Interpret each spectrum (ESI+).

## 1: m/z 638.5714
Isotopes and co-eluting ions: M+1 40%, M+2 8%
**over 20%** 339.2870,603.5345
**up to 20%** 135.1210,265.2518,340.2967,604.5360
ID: Level 3: DG 18:1_18:1 | C39H72O5 | [M+NH4]+. Chain lengths come from the fragments; sn-positions and double-bond positions are open. Retention 326 s. Energy setting: 20.
Fragment ions: 603.5345 C39H71O4+ (H2O + NH3 lost); 265.2518 C18H33O+

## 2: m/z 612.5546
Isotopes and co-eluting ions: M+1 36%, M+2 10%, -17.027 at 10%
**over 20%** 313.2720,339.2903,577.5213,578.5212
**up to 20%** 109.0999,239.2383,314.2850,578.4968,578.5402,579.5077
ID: diacylglycerol; DG 16:0_18:1; C37H70O5; [M+NH4]+. Double-bond positions are not determined. Retention 326 s. Energy setting: 20.
Fragment ions: 577.5213 C37H69O4+ (H2O + NH3 lost); 339.2903 C21H39O3+; 314.2850 C22H36N+; 313.2720 C19H37O3+; 239.2383 C16H31O+

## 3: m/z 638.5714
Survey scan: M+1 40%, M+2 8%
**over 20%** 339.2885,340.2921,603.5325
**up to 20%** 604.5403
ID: Head-group and chain ions give diacylglycerol: DG 18:1_18:1, C39H72O5, [M+NH4]+. Chain lengths come from the fragments; sn-positions and double-bond positions are open. Retention 326 s. Energy setting: 20.
Fragment ions: 604.5403 C39H72O4+•; 603.5325 C39H71O4+ (H2O + NH3 lost); 339.2885 C21H39O3+

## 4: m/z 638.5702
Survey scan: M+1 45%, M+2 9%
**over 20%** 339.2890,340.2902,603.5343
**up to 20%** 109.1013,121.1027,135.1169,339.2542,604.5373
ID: [M+NH4]+ of DG 18:1_18:1, C39H72O5 (rule-based lipid annotation). Double-bond positions are not determined. Retention 327 s. Energy setting: 20.
Fragment ions: 603.5343 C39H71O4+ (H2O + NH3 lost); 339.2890 C21H39O3+; 339.2542 C20H35O4+; 135.1169 C10H15+; 109.1013 C8H13+

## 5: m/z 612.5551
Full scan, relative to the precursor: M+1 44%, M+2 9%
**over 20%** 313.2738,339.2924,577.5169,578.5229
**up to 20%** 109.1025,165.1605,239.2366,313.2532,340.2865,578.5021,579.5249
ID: DG 16:0_18:1, C37H70O5, [M+NH4]+; diacylglycerol by its class-specific fragments. Retention 327 s. Energy setting: 20.
Fragment ions: 577.5169 C37H69O4+ (H2O + NH3 lost); 340.2865 C20H38NO3+; 313.2738 C19H37O3+; 313.2532 C22H33O+; 239.2366 C16H31O+

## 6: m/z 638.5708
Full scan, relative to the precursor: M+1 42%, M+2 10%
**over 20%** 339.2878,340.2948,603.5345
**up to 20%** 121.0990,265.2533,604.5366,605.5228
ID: DG 18:1_18:1, C39H72O5, [M+NH4]+; diacylglycerol by its class-specific fragments. Double-bond positions are not determined. Retention 328 s. Energy setting: 20.
Fragment ions: 603.5345 C39H71O4+ (H2O + NH3 lost); 339.2878 C21H39O3+; 265.2533 C18H33O+

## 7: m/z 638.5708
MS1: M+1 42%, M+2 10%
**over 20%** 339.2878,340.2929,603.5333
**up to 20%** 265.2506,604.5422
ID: Fragments are those of a diacylglycerol. Mass fits DG 18:1_18:1, C39H72O5, as [M+NH4]+. Retention 329 s. Energy setting: 20.
Fragment ions: 604.5422 C39H72O4+•; 603.5333 C39H71O4+ (H2O + NH3 lost); 339.2878 C21H39O3+

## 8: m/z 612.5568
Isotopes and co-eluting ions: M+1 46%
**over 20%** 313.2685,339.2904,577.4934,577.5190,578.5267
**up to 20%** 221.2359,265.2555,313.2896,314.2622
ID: Likely formula C37H70O5 ([M+NH4]+, ion C37H74NO5+). Class: Glycerolipids. Retention 329 s. Energy setting: 20.
Fragment ions: 577.5190 C37H69O4+ (H2O + NH3 lost); 339.2904 C21H39O3+; 313.2896 C23H37+

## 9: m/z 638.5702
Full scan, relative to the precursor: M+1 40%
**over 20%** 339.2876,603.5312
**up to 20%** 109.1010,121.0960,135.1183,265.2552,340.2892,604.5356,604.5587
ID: Fragments are those of a diacylglycerol. Mass fits DG 18:1_18:1, C39H72O5, as [M+NH4]+. Chain lengths come from the fragments; sn-positions and double-bond positions are open. Retention 330 s. Energy setting: 20.
Fragment ions: 603.5312 C39H71O4+ (H2O + NH3 lost); 339.2876 C21H39O3+; 109.1010 C8H13+

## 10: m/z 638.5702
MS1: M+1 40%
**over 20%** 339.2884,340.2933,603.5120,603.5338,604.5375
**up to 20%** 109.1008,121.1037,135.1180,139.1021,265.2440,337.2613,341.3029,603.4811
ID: Head-group and chain ions give diacylglycerol: DG 18:1_18:1, C39H72O5, [M+NH4]+. Retention 331 s. Energy setting: 20.
Fragment ions: 603.5338 C39H71O4+ (H2O + NH3 lost); 341.3029 C21H41O3+; 339.2884 C21H39O3+; 109.1008 C8H13+

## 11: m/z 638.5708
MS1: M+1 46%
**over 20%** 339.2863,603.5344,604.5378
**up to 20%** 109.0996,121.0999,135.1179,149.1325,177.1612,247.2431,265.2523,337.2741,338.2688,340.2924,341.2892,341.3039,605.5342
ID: Head-group and chain ions give diacylglycerol: DG 18:1_18:1, C39H72O5, [M+NH4]+. Double-bond positions are not determined. Retention 331 s. Energy setting: 20.
Fragment ions: 605.5342 C38H71NO4+•; 603.5344 C39H71O4+ (H2O + NH3 lost); 341.3039 C21H41O3+; 338.2688 C20H36NO3+; 337.2741 C21H37O3+; 265.2523 C18H33O+; 247.2431 C18H31+; 149.1325 C11H17+; 135.1179 C10H15+

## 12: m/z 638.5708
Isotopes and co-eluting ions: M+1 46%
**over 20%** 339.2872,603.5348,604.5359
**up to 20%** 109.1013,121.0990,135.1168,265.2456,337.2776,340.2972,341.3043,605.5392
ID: Fragments are those of a diacylglycerol. Mass fits DG 18:1_18:1, C39H72O5, as [M+NH4]+. Double-bond positions are not determined. Retention 332 s. Energy setting: 20.
Fragment ions: 603.5348 C39H71O4+ (H2O + NH3 lost); 341.3043 C21H41O3+; 339.2872 C21H39O3+; 135.1168 C10H15+; 109.1013 C8H13+

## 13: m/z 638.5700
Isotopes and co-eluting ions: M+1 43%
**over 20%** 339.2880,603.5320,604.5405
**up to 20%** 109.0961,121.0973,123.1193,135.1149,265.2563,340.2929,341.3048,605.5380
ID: Fragments are those of a diacylglycerol. Mass fits DG 18:1_18:1, C39H72O5, as [M+NH4]+. Double-bond positions are not determined. Retention 332 s. Energy setting: 20.
Fragment ions: 604.5405 C39H72O4+•; 603.5320 C39H71O4+ (H2O + NH3 lost); 341.3048 C21H41O3+; 339.2880 C21H39O3+

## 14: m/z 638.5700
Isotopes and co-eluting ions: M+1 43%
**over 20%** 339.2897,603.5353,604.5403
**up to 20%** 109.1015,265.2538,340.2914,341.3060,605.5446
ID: diacylglycerol; DG 18:1_18:1; C39H72O5; [M+NH4]+. Chain lengths come from the fragments; sn-positions and double-bond positions are open. Retention 333 s. Energy setting: 20.
Fragment ions: 603.5353 C39H71O4+ (H2O + NH3 lost); 341.3060 C21H41O3+; 339.2897 C21H39O3+; 265.2538 C18H33O+; 109.1015 C8H13+

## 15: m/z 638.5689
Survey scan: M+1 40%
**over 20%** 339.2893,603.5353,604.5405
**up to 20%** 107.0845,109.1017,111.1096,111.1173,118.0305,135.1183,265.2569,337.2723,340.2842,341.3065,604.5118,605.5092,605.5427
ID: [M+NH4]+ of DG 18:1_18:1, C39H72O5 (rule-based lipid annotation). Retention 334 s. Energy setting: 20.
Fragment ions: 603.5353 C39H71O4+ (H2O + NH3 lost); 341.3065 C21H41O3+; 340.2842 C20H38NO3+; 339.2893 C21H39O3+; 337.2723 C21H37O3+; 111.1173 C8H15+; 109.1017 C8H13+; 107.0845 C8H11+

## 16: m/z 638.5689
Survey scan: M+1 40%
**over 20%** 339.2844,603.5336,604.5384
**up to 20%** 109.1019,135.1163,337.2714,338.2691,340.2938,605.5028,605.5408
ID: Likely formula C39H72O5 ([M+NH4]+, ion C39H76NO5+). Class: Glycerolipids. Retention 334 s. Energy setting: 20.
Fragment ions: 604.5384 C39H72O4+•; 603.5336 C39H71O4+ (H2O + NH3 lost); 338.2691 C20H36NO3+; 337.2714 C21H37O3+; 135.1163 C10H15+; 109.1019 C8H13+

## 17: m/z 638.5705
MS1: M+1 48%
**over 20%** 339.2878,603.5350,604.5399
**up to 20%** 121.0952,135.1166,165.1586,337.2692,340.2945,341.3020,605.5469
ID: Fragments are those of a diacylglycerol. Mass fits DG 18:1_18:1, C39H72O5, as [M+NH4]+. Retention 335 s. Energy setting: 20.
Fragment ions: 603.5350 C39H71O4+ (H2O + NH3 lost); 339.2878 C21H39O3+; 135.1166 C10H15+

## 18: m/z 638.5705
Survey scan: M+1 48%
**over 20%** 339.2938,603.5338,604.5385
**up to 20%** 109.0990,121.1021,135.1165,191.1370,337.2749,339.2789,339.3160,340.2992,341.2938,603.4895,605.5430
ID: The ion is C39H76NO5+. Class: Glycerolipids. Retention 335 s. Energy setting: 20.
Fragment ions: 603.5338 C39H71O4+ (H2O + NH3 lost); 340.2992 C24H38N+; 339.2938 C24H37N+•; 337.2749 C21H37O3+; 135.1165 C10H15+; 121.1021 C9H13+

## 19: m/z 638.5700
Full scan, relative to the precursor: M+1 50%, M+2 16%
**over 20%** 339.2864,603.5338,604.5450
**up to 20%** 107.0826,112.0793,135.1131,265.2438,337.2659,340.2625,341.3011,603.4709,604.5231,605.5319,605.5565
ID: Head-group and chain ions give diacylglycerol: DG 18:1_18:1, C39H72O5, [M+NH4]+. Chain lengths come from the fragments; sn-positions and double-bond positions are open. Retention 336 s. Energy setting: 20.
Fragment ions: 604.5450 C39H72O4+•; 603.5338 C39H71O4+ (H2O + NH3 lost); 340.2625 C23H34NO+

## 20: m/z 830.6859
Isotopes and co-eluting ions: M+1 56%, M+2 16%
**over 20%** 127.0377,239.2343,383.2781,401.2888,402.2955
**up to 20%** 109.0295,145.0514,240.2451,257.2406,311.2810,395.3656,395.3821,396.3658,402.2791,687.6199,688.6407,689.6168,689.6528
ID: Likely formula C51H88O7 ([M+NH4]+, ion C51H92NO7+). Class: Steroids and steroid derivatives. Retention 360 s. Energy setting: 20.
Ranked candidates for C51H88O7 [M+NH4]+: CCCCCCCCCCCCCCCC(=O)OCC1OC(OC2CCC3(C)C(CC=C4C3CCC3(C)C4CCC3C(C)C=CC(CC)C(C)C)C2)C(O)C(O)C1O 0.30; not listed 0.70
Fragment ions: 402.2791 C28H36NO+; 401.2888 C22H41O6+; 395.3656 C29H47+; 383.2781 C22H39O5+; 109.0295 C6H5O2+

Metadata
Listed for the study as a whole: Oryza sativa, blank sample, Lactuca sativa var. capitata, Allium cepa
Acquired on: Waters Xevo G2 Q-Tof
This injection: tissue: fruit storage parenchyma(fruit flesh); organism: Cucurbita maxima
Data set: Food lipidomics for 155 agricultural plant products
